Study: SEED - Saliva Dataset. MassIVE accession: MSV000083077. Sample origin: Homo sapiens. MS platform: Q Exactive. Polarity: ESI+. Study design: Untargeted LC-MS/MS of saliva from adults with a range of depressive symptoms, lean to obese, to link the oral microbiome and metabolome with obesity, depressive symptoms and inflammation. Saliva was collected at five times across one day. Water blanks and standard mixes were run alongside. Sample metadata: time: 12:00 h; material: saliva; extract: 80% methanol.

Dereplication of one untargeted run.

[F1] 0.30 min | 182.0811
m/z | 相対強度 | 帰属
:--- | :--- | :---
182.0812 | 10000 | precursor
176.9451 | 748 | 
172.9522 | 1155 | 
165.0547 | 1409 | C9H9O3+ loss of NH3
164.0704 | 703 | C9H10NO2+ loss of H2O
158.9964 | 575 | 
150.0550 | 4314 | C8H8NO2+ loss of CH4O
147.0442 | 625 | C9H7O2+ loss of H2O + NH3
136.0757 | 4453 | C8H10NO+ loss of CH2O2
136.0009 | 497 | 
131.9742 | 721 | 
123.0441 | 1322 | C7H7O2+ loss of C2H5NO
122.0600 | 1105 | C7H8NO+ loss of C2H4O2
119.0492 | 737 | C8H7O+ loss of CH5NO2
117.9905 | 406 | 
113.9637 | 1399 | 
111.0441 | 626 | C6H7O2+ loss of C3H5NO
108.0443 | 487 | C6H6NO+ loss of C3H6O2
96.0444 | 1892 | C5H6NO+ loss of C4H6O2
87.0442 | 696 | C4H7O2+ loss of C5H5NO
69.0338 | 411 | C4H5O+
56.9652 | 500 | 
Call: C9H12NO3+; most likely C9H11NO3 as [M+H]+. No structure assigned. (p = 0.92).
Ranked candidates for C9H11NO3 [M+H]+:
  Tyrosine, NC(Cc1ccc(O)cc1)C(=O)O (0.48)
  something else (0.52)

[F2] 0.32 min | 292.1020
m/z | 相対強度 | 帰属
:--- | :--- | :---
274.0916 | 3591 | C11H16NO7+ loss of H2O
268.8907 | 4275 | 
197.0444 | 4036 | C9H9O5+ loss of C2H9NO3
196.0598 | 2023 | C9H10NO4+ loss of C2H8O4
179.0338 | 2151 | C9H7O4+
171.0765 | 2338 | 
167.0340 | 5308 | C8H7O4+
166.0499 | 1663 | C8H8NO3+
163.1231 | 2311 | 
151.0391 | 2482 | C8H7O3+
150.0550 | 1862 | C8H8NO2+
130.0500 | 1632 | C5H8NO3+
128.0706 | 4478 | C6H10NO2+
121.0283 | 10000 | C7H5O2+
110.0600 | 1981 | C6H8NO+
97.0282 | 1642 | C5H5O2+
85.0285 | 1641 | C4H5O2+
84.0446 | 1879 | C4H6NO+
70.0654 | 1604 | C4H8N+
69.0338 | 1570 | C4H5O+
61.0400 | 1741 | 
60.0448 | 3230 | C2H6NO+
Call: The ion is C11H18NO8+. (p = 1.00)

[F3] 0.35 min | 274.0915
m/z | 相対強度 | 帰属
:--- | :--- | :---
215.0945 | 1978 | 
197.0446 | 3638 | C9H9O5+ loss of C2H7NO2
193.0021 | 5371 | 
186.1120 | 3013 | C9H16NO3+ loss of C2O4
179.0341 | 2144 | C9H7O4+ loss of C2H9NO3
174.9914 | 5215 | 
167.0341 | 4763 | C8H7O4+
151.0391 | 2354 | C8H7O3+
130.0499 | 1890 | C5H8NO3+
121.0284 | 10000 | C7H5O2+
116.0704 | 2532 | C5H10NO2+
111.0441 | 2534 | C6H7O2+
110.0600 | 1631 | C6H8NO+
97.0284 | 2307 | C5H5O2+
86.0965 | 1719 | C5H12N+
85.0285 | 2603 | C4H5O2+
84.0444 | 2351 | C4H6NO+
83.0493 | 2147 | C5H7O+
81.0336 | 4011 | C5H5O+
70.0654 | 3406 | C4H8N+
69.0337 | 2563 | C4H5O+
60.0447 | 2629 | C2H6NO+
Call: The ion is C11H16NO7+. (p = 1.00).
Ranked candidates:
  5-N-Acetyl-2-deoxy-2,3-didehydro-neuraminic acid, CC(=O)NC1C(O)C=C(C(=O)O)OC1C(O)C(O)CO as [M+H-H2O]+ (0.30)
  N-acetylneuraminate, CC(=O)NC1C(O)CC(O)(C(=O)O)OC1C(O)C(O)CO as [M+H-2H2O]+ (0.29)
  CC1=NC2C(C=C(C(=O)O)OC2C(O)C(O)CO)O1 as [M+H]+ (0.05)
  CC(=O)NC1C2CC(O)(OC1C(O)C(O)CO)C(=O)O2 as [M+H-H2O]+ (0.04)
  CC(=O)NC1C=C(C(=O)O)OC(C(O)C(O)CO)C1O as [M+H-H2O]+ (0.03)
  something else (0.29)

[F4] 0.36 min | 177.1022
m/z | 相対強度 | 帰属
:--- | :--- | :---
177.1022 | 10000 | precursor
172.9524 | 514 | 
159.0918 | 243 | C10H11N2+ loss of H2O
154.9415 | 117 | 
146.0964 | 316 | 
146.0601 | 179 | C9H8NO+ loss of CH5N
132.0808 | 589 | C9H10N+ loss of CH3NO
130.0652 | 246 | C9H8N+ loss of CH5NO
120.0807 | 235 | C8H10N+ loss of C2H3NO
118.0653 | 81 | C8H8N+ loss of C2H5NO
106.0650 | 164 | C7H8N+ loss of C3H5NO
99.0440 | 84 | 
98.0600 | 731 | C5H8NO+ loss of C5H5N
94.0652 | 90 | C6H8N+ loss of C4H5NO
85.0285 | 126 | 
81.0336 | 75 | C5H5O+ loss of C5H8N2
80.0496 | 1406 | C5H6N+ loss of C5H7NO
74.0603 | 155 | C3H8NO+
70.0654 | 88 | C4H8N+
61.0401 | 161 | 
60.0448 | 160 | C2H6NO+
56.9653 | 66 | 
Call: C10H13N2O+; most likely C10H12N2O as [M+H]+. No structure assigned. Likely class: Pyridines and derivatives. (p = 0.82).
Ranked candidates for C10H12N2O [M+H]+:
  N-Formylnornicotine, O=CN1CCCC1c1cccnc1 (0.32)
  cotinine, CN1C(=O)CCC1c1cccnc1 (0.23)
  something else (0.45)

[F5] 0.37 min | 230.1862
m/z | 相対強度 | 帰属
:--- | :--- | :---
230.1864 | 6294 | precursor
213.1600 | 673 | C11H21N2O2+ loss of NH3
212.0913 | 435 | 
184.1083 | 2151 | 
171.0766 | 775 | 
170.0804 | 437 | 
142.0863 | 664 | C7H12NO2+ loss of C4H12N2
128.0706 | 1664 | C6H10NO2+
114.0914 | 679 | C6H12NO+
110.0601 | 575 | C6H8NO+
100.0757 | 10000 | C5H10NO+
99.0441 | 443 | C5H7O2+
98.0600 | 438 | C5H8NO+
97.0284 | 495 | C5H5O2+
86.0966 | 509 | C5H12N+
85.0285 | 488 | C4H5O2+
84.0809 | 671 | C5H10N+
84.0446 | 549 | C4H6NO+
81.0336 | 1164 | C5H5O+
72.0810 | 554 | C4H10N+
71.0494 | 430 | C4H7O+
70.0654 | 1089 | C4H8N+
Call: Tentative composition C11H24N3O2+. (p = 0.57)

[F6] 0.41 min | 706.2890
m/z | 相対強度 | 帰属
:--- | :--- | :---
363.1508 | 2830 | 
346.1240 | 1936 | 
326.1348 | 1416 | 
298.1389 | 1552 | C13H20N3O5+
276.1185 | 2371 | C10H18N3O6+
259.0917 | 4619 | C10H15N2O6+
258.1080 | 3867 | C10H16N3O5+
245.0766 | 4614 | C9H13N2O6+
241.0818 | 1777 | C10H13N2O5+
227.0661 | 2896 | C9H11N2O5+
217.0819 | 1478 | C8H13N2O5+
216.0980 | 7407 | C8H14N3O4+
215.1028 | 1567 | C9H15N2O4+
199.0712 | 2808 | C8H11N2O4+
187.1076 | 4224 | C8H15N2O3+
181.0607 | 3162 | C8H9N2O3+
105.0659 | 3933 | C3H9N2O2+
102.0549 | 1359 | C4H8NO2+
101.0709 | 1901 | C4H9N2O+
84.0444 | 3418 | C4H6NO+
72.0810 | 10000 | C4H10N+
60.0448 | 3235 | C2H6NO+
Call: C27H44N7O15+; most likely C27H43N7O15 as [M+H]+. No structure assigned. (p = 0.98)

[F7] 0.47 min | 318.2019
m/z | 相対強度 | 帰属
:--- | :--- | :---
300.1917 | 108 | 
257.1109 | 116 | 
219.1341 | 500 | C9H19N2O4+ loss of C5H9NO
214.1635 | 149 | 
213.1597 | 2009 | C11H21N2O2+
201.1236 | 221 | 
186.1682 | 481 | 
185.1648 | 7563 | C10H21N2O+
157.1336 | 200 | 
87.0997 | 298 | 
86.0965 | 10000 | C5H12N+
84.0445 | 140 | 
72.0810 | 5220 | C4H10N+
70.0654 | 631 | C4H8N+
69.0701 | 150 | 
55.0547 | 212 | 
Call: C14H28N3O5+; most likely C14H27N3O5 as [M+H]+. No structure assigned. Likely class: Polypeptides. (p = 0.99).
Ranked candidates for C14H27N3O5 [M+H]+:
  Val-Ile-Ser, CCC(C)C(NC(=O)C(N)C(C)C)C(=O)NC(CO)C(=O)O (0.13)
  Val-Leu-Ser, CC(C)CC(NC(=O)C(N)C(C)C)C(=O)NC(CO)C(=O)O (0.06)
  Ile-Val-Ser, CCC(C)C(N)C(=O)NC(C(=O)NC(CO)C(=O)O)C(C)C (0.06)
  Leu-Val-Ser, CC(C)CC(N)C(=O)NC(C(=O)NC(CO)C(=O)O)C(C)C (0.03)
  something else (0.72)

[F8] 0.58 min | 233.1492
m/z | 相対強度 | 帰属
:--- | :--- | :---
215.1392 | 302 | 
215.0884 | 163 | 
187.1441 | 1015 | C9H19N2O2+ loss of CH2O2
174.0847 | 195 | 
173.0809 | 1565 | C8H13O4+ loss of C2H8N2
169.1337 | 191 | 
144.1021 | 328 | 
132.1019 | 1642 | C6H14NO2+
101.0710 | 260 | 
87.0999 | 152 | 
86.0965 | 1316 | C5H12N+
86.0318 | 665 | 
85.0285 | 10000 | C4H5O2+
84.0809 | 129 | 
84.0445 | 233 | 
74.0603 | 6758 | C3H8NO+
71.0493 | 214 | 
70.0654 | 121 | 
60.0812 | 1051 | C3H10N+
58.0656 | 184 | 
57.0340 | 115 | 
56.0500 | 509 | C3H6N+
Call: C10H21N2O4+; most likely C10H20N2O4 as [M+H]+. No structure assigned. Likely class: Carboxylic acids and derivatives. (p = 1.00)

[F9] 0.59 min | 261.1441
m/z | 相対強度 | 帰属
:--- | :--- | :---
244.1378 | 420 | 
243.1336 | 6143 | C11H19N2O4+ loss of H2O
242.1499 | 719 | 
225.1231 | 863 | C11H17N2O3+ loss of 2 H2O
198.1316 | 789 | 
197.1284 | 10000 | C10H17N2O2+ loss of CH2O2 + H2O
141.0659 | 713 | C6H9N2O2+
141.0546 | 273 | 
133.1050 | 387 | 
132.1019 | 9897 | C6H14NO2+
129.0657 | 834 | C5H9N2O2+
123.0440 | 743 | C7H7O2+
113.0710 | 230 | 
102.0550 | 1893 | C4H8NO2+
97.0284 | 189 | 
95.0491 | 473 | C6H7O+
87.0998 | 270 | 
86.0965 | 9805 | C5H12N+
84.0445 | 7305 | C4H6NO+
83.0604 | 364 | 
81.0336 | 354 | 
67.0546 | 298 | 
Call: C11H21N2O5+; most likely C11H20N2O5 as [M+H]+. No structure assigned. Likely class: Carboxylic acids and derivatives. (p = 0.98).
Ranked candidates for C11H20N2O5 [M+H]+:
  glutamylisoleucine, CCC(C)C(NC(=O)C(N)CCC(=O)O)C(=O)O (0.43)
  Glu-Leu, CC(C)CC(NC(=O)C(N)CCC(=O)O)C(=O)O (0.03)
  gamma-Glu-Ile, CCC(C)C(NC(=O)CCC(N)C(=O)O)C(=O)O (0.03)
  something else (0.51)

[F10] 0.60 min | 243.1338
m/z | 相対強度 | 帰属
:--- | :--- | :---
243.1328 | 640 | precursor
225.0752 | 1306 | 
207.0651 | 1647 | 
197.1284 | 5005 | C10H17N2O2+ loss of CH2O2
179.0698 | 804 | C10H11O3+ loss of CH8N2O
165.0549 | 601 | C9H9O3+ loss of C2H10N2O
153.0546 | 1554 | C8H9O3+ loss of C3H10N2O
137.0597 | 728 | C8H9O2+
132.1019 | 5430 | C6H14NO2+
126.0548 | 591 | C6H8NO2+
125.0234 | 1477 | C6H5O3+
123.0442 | 2357 | C7H7O2+
122.0601 | 818 | C7H8NO+
111.0441 | 721 | C6H7O2+
108.0444 | 1129 | C6H6NO+
99.0440 | 847 | C5H7O2+
98.0965 | 1114 | C6H12N+
86.0965 | 10000 | C5H12N+
85.0284 | 1055 | C4H5O2+
84.0807 | 732 | C5H10N+
84.0445 | 6631 | C4H6NO+
70.0653 | 634 | C4H8N+
Call: The ion is C11H19N2O4+. (p = 0.99)

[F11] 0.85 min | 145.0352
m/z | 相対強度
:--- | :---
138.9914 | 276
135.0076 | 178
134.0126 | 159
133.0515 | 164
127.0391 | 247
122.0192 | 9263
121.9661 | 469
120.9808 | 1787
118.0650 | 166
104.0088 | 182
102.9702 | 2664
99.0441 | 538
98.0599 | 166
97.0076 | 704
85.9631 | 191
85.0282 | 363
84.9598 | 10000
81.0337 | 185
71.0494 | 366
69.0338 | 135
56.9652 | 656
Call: Unassigned.

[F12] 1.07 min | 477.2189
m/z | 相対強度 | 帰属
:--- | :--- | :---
328.1140 | 629 | C13H18N3O7+
291.9320 | 470 | 
241.0819 | 1643 | C10H13N2O5+
231.0971 | 1968 | C9H15N2O5+
219.1341 | 3745 | C9H19N2O4+
213.0871 | 634 | C9H13N2O4+
201.1235 | 1747 | C9H17N2O3+
195.0768 | 616 | C9H11N2O3+
173.1287 | 1901 | C8H17N2O2+
168.0645 | 437 | 
167.0819 | 748 | C8H11N2O2+
147.0770 | 508 | C5H11N2O3+
132.1018 | 3669 | C6H14NO2+
129.1026 | 471 | C6H13N2O+
127.0863 | 2135 | C6H11N2O+
126.0915 | 552 | C7H12NO+
102.0549 | 1864 | C4H8NO2+
87.0556 | 431 | C3H7N2O+
86.0965 | 4224 | C5H12N+
84.0444 | 3689 | C4H6NO+
70.0654 | 10000 | C4H8N+
60.0448 | 2756 | C2H6NO+
Call: C19H33N4O10+; most likely C19H32N4O10 as [M+H]+. No structure assigned. (p = 0.96)

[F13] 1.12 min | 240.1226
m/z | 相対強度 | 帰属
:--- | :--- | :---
240.1230 | 10000 | precursor
163.0752 | 847 | C10H11O2+ loss of C2H7NO2
152.0493 | 616 | C11H6N+ loss of CH12O4
133.0863 | 760 | C6H13O3+
126.0550 | 4832 | C6H8NO2+
108.0443 | 3533 | C6H6NO+
103.0754 | 909 | C5H11O2+
95.0493 | 665 | C6H7O+
89.0598 | 2113 | C4H9O2+
87.0442 | 798 | C4H7O2+
59.0500 | 674 | C3H7O+
Call: The ion is C12H18NO4+. (p = 0.99)

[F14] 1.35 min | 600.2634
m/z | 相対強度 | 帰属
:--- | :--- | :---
339.1639 | 647 | C14H27O9+
319.0613 | 454 | 
311.1704 | 976 | 
262.1027 | 1965 | C9H16N3O6+
245.0770 | 915 | 
228.1348 | 508 | C10H18N3O3+
228.0507 | 498 | 
226.0818 | 1663 | C9H12N3O4+
209.0560 | 457 | C9H9N2O4+
183.1138 | 488 | 
152.9525 | 364 | 
127.0867 | 410 | C6H11N2O+
122.0273 | 378 | 
88.0389 | 374 | 
87.0551 | 429 | C3H7N2O+
86.0965 | 10000 | C5H12N+
84.0446 | 647 | C4H6NO+
70.0291 | 630 | C3H4NO+
51.0753 | 307 | 
Call: C24H38N7O11+; most likely C24H37N7O11 as [M+H]+. No structure assigned. (p = 0.93)

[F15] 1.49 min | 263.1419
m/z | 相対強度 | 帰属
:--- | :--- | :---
263.1413 | 956 | precursor
245.0915 | 811 | 
217.1377 | 197 | 
215.1392 | 743 | C10H19N2O3+ loss of CH4S
203.0817 | 1001 | 
188.0708 | 225 | 
175.0869 | 675 | 
172.1163 | 228 | 
136.8707 | 191 | 
136.0752 | 154 | 
132.1019 | 380 | 
120.0811 | 204 | 
104.0528 | 10000 | C4H10NS+
91.0542 | 843 | C7H7+
86.0964 | 1127 | C5H12N+
84.0444 | 209 | 
74.0605 | 159 | 
70.0655 | 293 | 
61.0111 | 826 | C2H5S+
56.0499 | 3850 | C3H6N+
Call: C11H23N2O3S+; most likely C11H22N2O3S as [M+H]+. No structure assigned. Likely class: Carboxylic acids and derivatives. (p = 0.98).
Ranked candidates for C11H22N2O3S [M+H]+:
  methionylisoleucine, CCC(C)C(NC(=O)C(N)CCSC)C(=O)O (0.30)
  Met-Leu, CSCCC(N)C(=O)NC(CC(C)C)C(=O)O (0.17)
  something else (0.53)

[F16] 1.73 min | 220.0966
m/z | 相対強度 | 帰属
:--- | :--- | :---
220.0963 | 10000 | precursor
202.0856 | 6436 | C12H12NO2+ loss of H2O
180.0470 | 563 | 
174.0911 | 3093 | C11H12NO+ loss of CH2O2
172.9524 | 764 | 
139.1414 | 566 | 
129.1177 | 469 | 
120.0805 | 1283 | C8H10N+
101.0601 | 729 | C5H9O2+
90.9767 | 2245 | 
56.9141 | 435 | 
55.9726 | 443 | 
Call: The ion is C12H14NO3+. (p = 1.00)

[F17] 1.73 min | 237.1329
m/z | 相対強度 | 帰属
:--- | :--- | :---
231.9332 | 390 | 
213.9228 | 2771 | 
203.9383 | 856 | 
201.9234 | 241 | 
183.9123 | 491 | 
172.9529 | 351 | 
169.9322 | 434 | 
163.0387 | 969 | 
155.9739 | 212 | 
109.0281 | 232 | 
102.1022 | 211 | 
90.9766 | 183 | 
89.0599 | 203 | 
87.0440 | 10000 | C4H7O2+
55.9348 | 1274 | 
Call: C10H21O6+; most likely C10H20O6 as [M+H]+. No structure assigned. (p = 0.99).
Ranked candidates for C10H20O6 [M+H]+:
  2-[2-[2-(2-hydroxyethoxy)ethoxy]ethoxy]ethyl acetate, CC(=O)OCCOCCOCCOCCO (in silico) (0.20)
  something else (0.80)

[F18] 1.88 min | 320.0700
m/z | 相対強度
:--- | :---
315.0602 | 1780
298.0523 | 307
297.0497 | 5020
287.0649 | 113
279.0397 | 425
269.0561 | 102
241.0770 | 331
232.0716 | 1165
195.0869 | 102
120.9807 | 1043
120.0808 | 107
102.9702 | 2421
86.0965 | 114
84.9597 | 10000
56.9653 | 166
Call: Not annotated.

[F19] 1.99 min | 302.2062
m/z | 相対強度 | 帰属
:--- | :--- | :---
284.9756 | 253 | 
260.2094 | 193 | 
231.1703 | 400 | C11H23N2O3+ loss of C3H5NO
171.1130 | 2771 | C8H15N2O2+
163.0386 | 446 | C9H7O3+
157.1337 | 1763 | C8H17N2O+
143.1178 | 10000 | C7H15N2O+
132.1019 | 288 | 
106.9551 | 201 | 
96.0443 | 228 | 
86.0962 | 2839 | C5H12N+
84.0808 | 349 | 
84.0443 | 215 | 
72.0810 | 5732 | C4H10N+
70.0653 | 519 | C4H8N+
Call: C14H28N3O4+; most likely C14H27N3O4 as [M+H]+. No structure assigned. (p = 0.99).
Ranked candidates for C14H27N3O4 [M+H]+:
  Ala-Val-Ile, CCC(C)C(NC(=O)C(NC(=O)C(C)N)C(C)C)C(=O)O (0.18)
  Ala-Val-Leu, CC(C)CC(NC(=O)C(NC(=O)C(C)N)C(C)C)C(=O)O (0.12)
  something else (0.70)

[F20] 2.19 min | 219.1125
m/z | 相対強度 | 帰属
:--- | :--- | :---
219.1128 | 2178 | precursor
194.9822 | 102 | 
191.1183 | 1011 | C11H15N2O+ loss of CO
190.9631 | 149 | 
174.0909 | 636 | C11H12NO+ loss of CH3NO
172.9522 | 501 | 
148.0751 | 110 | 
146.0961 | 1155 | C10H12N+ loss of C2H3NO2
129.0695 | 126 | 
128.0580 | 196 | 
121.0841 | 408 | 
120.0807 | 10000 | C8H10N+ loss of C4H5NO2
103.0537 | 117 | 
91.0542 | 161 | 
72.0446 | 511 | C3H6NO+
Call: The ion is C12H15N2O2+. Likely class: Carboxylic acids and derivatives. (p = 1.00).
Ranked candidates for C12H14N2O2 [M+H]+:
  Cyclo(L-Phe-Ala), CC1NC(=O)C(Cc2ccccc2)NC1=O (0.46)
  something else (0.54)

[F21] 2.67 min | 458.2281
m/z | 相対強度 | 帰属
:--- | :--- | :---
295.1652 | 240 | 
277.1543 | 991 | C15H21N2O3+
249.1596 | 4844 | C14H21N2O2+
237.1345 | 356 | 
182.0810 | 760 | C9H12NO3+
177.0545 | 309 | 
166.0860 | 1224 | C9H12NO2+
140.0981 | 197 | 
137.0782 | 285 | 
136.0756 | 10000 | C8H10NO+
120.0808 | 3262 | C8H10N+
110.0713 | 876 | C5H8N3+
102.0546 | 236 | 
88.0393 | 235 | 
87.1001 | 182 | 
86.0965 | 3567 | C5H12N+
84.0806 | 357 | 
84.0443 | 349 | 
72.0810 | 1124 | C4H10N+
70.0653 | 1150 | C4H8N+
Call: C24H32N3O6+; most likely C24H31N3O6 as [M+H]+. No structure assigned. (p = 0.96).
Ranked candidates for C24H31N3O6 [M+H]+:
  Tyr-Leu-Tyr, CC(C)CC(NC(=O)C(N)Cc1ccc(O)cc1)C(=O)NC(Cc1ccc(O)cc1)C(=O)O (0.45)
  something else (0.55)

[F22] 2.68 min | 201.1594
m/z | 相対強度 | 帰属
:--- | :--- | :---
177.9805 | 387 | 
177.9562 | 109 | 
159.9692 | 307 | 
159.1576 | 526 | 
158.1539 | 10000 | C9H20NO+ loss of HNCO
155.9744 | 250 | 
149.9845 | 549 | 
146.9611 | 242 | 
141.1271 | 104 | 
140.1430 | 760 | C9H18N+ loss of CH3NO2
133.9899 | 198 | 
131.9743 | 1062 | 
128.9504 | 126 | 
123.1166 | 453 | C9H15+ loss of CH6N2O2
115.9790 | 332 | 
97.1009 | 105 | 
95.0858 | 372 | 
81.0700 | 2571 | C6H9+
71.0493 | 201 | 
67.0545 | 967 | C5H7+
56.0499 | 710 | C3H6N+
55.0547 | 377 | 
Call: C10H21N2O2+; most likely C10H20N2O2 as [M+H]+. No structure assigned. (p = 0.92)

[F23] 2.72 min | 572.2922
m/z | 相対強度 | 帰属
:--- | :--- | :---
473.7834 | 254 | 
392.3318 | 242 | 
245.0763 | 1053 | C9H13N2O6+
233.8197 | 220 | 
230.1562 | 290 | 
229.1546 | 10000 | C11H21N2O3+
227.0664 | 435 | C9H11N2O5+
127.0868 | 222 | 
102.0550 | 274 | 
86.0964 | 854 | C5H12N+
84.0443 | 390 | 
82.8717 | 165 | 
72.0810 | 1642 | C4H10N+
70.0654 | 7485 | C4H8N+
60.0448 | 174 | 
Call: The ion is C25H42N5O10+. (p = 0.99)

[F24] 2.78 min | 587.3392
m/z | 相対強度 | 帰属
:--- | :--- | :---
498.2931 | 2659 | C23H40N5O7+ loss of C3H7NO2
470.2981 | 1958 | C22H40N5O6+
385.2083 | 5059 | C17H29N4O6+
367.1981 | 4688 | C17H27N4O5+
357.2138 | 2208 | C16H29N4O5+
349.1874 | 1738 | C17H25N4O4+
339.2039 | 1588 | 
298.1747 | 1282 | 
280.1650 | 1329 | C14H22N3O3+
272.1234 | 4290 | C11H18N3O5+
254.1133 | 10000 | C11H16N3O4+
236.1025 | 1520 | C11H14N3O3+
203.1390 | 1459 | C9H19N2O3+
201.1232 | 1801 | C9H17N2O3+
199.1806 | 1177 | C11H23N2O+
185.0921 | 8809 | C8H13N2O3+
173.1282 | 2205 | C8H17N2O2+
167.0813 | 2184 | C8H11N2O2+
157.0971 | 5283 | C7H13N2O2+
86.0965 | 8062 | C5H12N+
70.0654 | 8643 | C4H8N+
60.0448 | 3430 | C2H6NO+
Call: C26H47N6O9+; most likely C26H46N6O9 as [M+H]+. No structure assigned. Likely class: Polypeptides. (p = 0.99)

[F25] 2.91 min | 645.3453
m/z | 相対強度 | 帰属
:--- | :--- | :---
514.2502 | 496 | C22H36N5O9+
496.2402 | 1122 | C22H34N5O8+
478.2293 | 962 | C21H36NO11+
450.2345 | 625 | 
429.2704 | 4539 | 
383.1555 | 1429 | 
365.1456 | 1888 | 
298.1752 | 1394 | C14H24N3O4+
296.1222 | 588 | 
280.1652 | 2303 | C14H22N3O3+
245.1858 | 1281 | C12H25N2O3+
201.1234 | 1019 | C9H17N2O3+
199.0713 | 842 | C8H11N2O4+
189.0869 | 425 | C7H13N2O4+
185.0920 | 3665 | C8H13N2O3+
173.1283 | 1261 | C8H17N2O2+
171.0763 | 641 | C7H11N2O3+
167.0814 | 5249 | C8H11N2O2+
157.0972 | 3135 | C7H13N2O2+
132.1018 | 463 | C6H14NO2+
86.0964 | 5342 | C5H12N+
70.0654 | 10000 | C4H8N+
Call: C28H49N6O11+; most likely C28H48N6O11 as [M+H]+. No structure assigned. Likely class: Polypeptides. (p = 0.99)
